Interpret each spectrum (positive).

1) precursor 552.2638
dominant (above 25% of base peak): 155.070 [C8H11O3+], 87.044 [C4H7O2+], 259.117 [C12H19O6+]
intermediate (5-25%): 173.081 [C8H13O4+], 169.086 [C9H13O3+], 241.106 [C12H17O5+], 345.154 [C16H25O8+], 277.128 [C12H21O7+], 191.091 [C8H15O5+], 517.244, 123.080 [C8H11O+], 363.165 [C16H27O9+ (loss of C8H15NO4)], 125.096 [C8H13O+], 107.085 [C8H11+], 159.117 [C12H15+]
minor (below 5%): 149.096 [C10H13O+], 189.127 [C13H17O+], 119.085 [C9H11+], 499.226, 147.117 [C11H15+], 93.070 [C7H9+], 105.055 [C4H9O3+], 471.235
Assignment: Likely formula C24H38O13 ([M+NH4]+, ion C24H42NO13+). Confidence 0.97. Retention time: 487 s.
Possible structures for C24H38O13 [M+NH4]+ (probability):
  CC(O)CC(=O)OC(C)CC(=O)OC(C)CC(=O)OC(C)CC(=O)OC(C)CC(=O)OC(C)CC(=O)O 50%
  none of these 50%

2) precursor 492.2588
dominant (above 25% of base peak): 457.222 [C26H33O7+ (loss of H2O + NH3)], 439.206, 411.217 [C25H31O5+ (loss of CH7NO3)], 475.243, 107.086 [C8H11+], 475.190, 121.101 [C9H13+], 133.101 [C10H13+], 177.091 [C11H13O2+], 393.203, 159.117 [C12H15+], 145.101 [C11H13+], 119.086 [C9H11+], 123.080 [C8H11O+], 429.234, 161.096 [C11H13O+], 201.128 [C14H17O+], 175.112 [C12H15O+], 429.188, 365.211 [C24H29O3+ (loss of C2H9NO5)], 109.065 [C7H9O+]
intermediate (5-25%): 135.080 [C9H11O+], 173.096 [C12H13O+], 173.133 [C13H17+], 149.096 [C10H13O+], 191.107 [C12H15O2+], 147.117 [C11H15+], 95.085 [C7H11+]
Assignment: The ion is C26H38NO8+. Confidence 0.96. Retention time: 485 s.

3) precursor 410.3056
dominant (above 25% of base peak): 410.306 [C27H40NO2+ (precursor)]
intermediate (5-25%): 267.174 [C19H23O+ (loss of C8H17NO)], 375.180, 392.295 [C27H38NO+ (loss of H2O)], 393.190, 347.185, 375.142
minor (below 5%): 329.174, 173.096 [C12H13O+], 357.207, 357.169, 375.218, 107.085 [C8H11+], 126.128 [C8H16N+], 361.166, 287.164, 133.101 [C10H13+], 333.170, 329.211, 123.080 [C8H11O+], 95.085 [C7H11+], 315.159, 171.117 [C13H15+], 121.101 [C9H13+], 119.085 [C9H11+], 269.153 [C18H21O2+ (loss of C9H19N)], 145.101 [C11H13+], 149.097 [C10H13O+]
Assignment: The ion is C27H40NO2+. Confidence 0.97. Retention time: 490 s.

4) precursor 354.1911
dominant (above 25% of base peak): 337.165 [C18H25O6+ (loss of NH3)], 101.060 [C5H9O2+], 291.159 [C17H23O4+ (loss of CH5NO2)], 319.190, 273.149 [C17H21O3+ (loss of CH7NO3)], 113.060 [C6H9O2+]
intermediate (5-25%): 319.153 [C18H23O5+ (loss of H2O + NH3)], 273.185, 301.180, 249.148 [C15H21O3+ (loss of C3H7NO3)], 337.201, 291.195, 308.188, 259.134, 277.144 [C16H21O4+ (loss of C2H7NO2)], 107.086 [C8H11+], 231.138 [C15H19O2+ (loss of C3H9NO4)], 168.065 [C8H10NO3+ (loss of C10H18O3)], 305.138 [C17H21O5+ (loss of CH7NO)], 159.117 [C12H15+ (loss of C6H13NO6)], 119.085 [C9H11+], 189.128 [C13H17O+ (loss of C5H11NO5)], 95.085 [C7H11+], 109.101 [C8H13+], 301.216, 105.070 [C8H9+], 133.101 [C10H13+], 109.065 [C7H9O+]
Assignment: The ion is C18H28NO6+. Confidence 1.00. Retention time: 490 s.

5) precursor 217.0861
dominant (above 25% of base peak): 217.086 [C13H13O3+ (precursor)], 189.091 [C12H13O2+ (loss of CO)]
intermediate (5-25%): 161.096 [C11H13O+ (loss of C2O2)], 174.067
Assignment: The ion is C13H13O3+. Confidence 1.00. Retention time: 490 s.

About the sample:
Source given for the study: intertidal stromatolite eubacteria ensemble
Acquired on: Q Exactive
Extract: methanol (100%)
Setting: stromatolite barrage pool
Material: pool water (dissolved organic matter)
Method: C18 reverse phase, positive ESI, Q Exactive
Site: S1
Dataset: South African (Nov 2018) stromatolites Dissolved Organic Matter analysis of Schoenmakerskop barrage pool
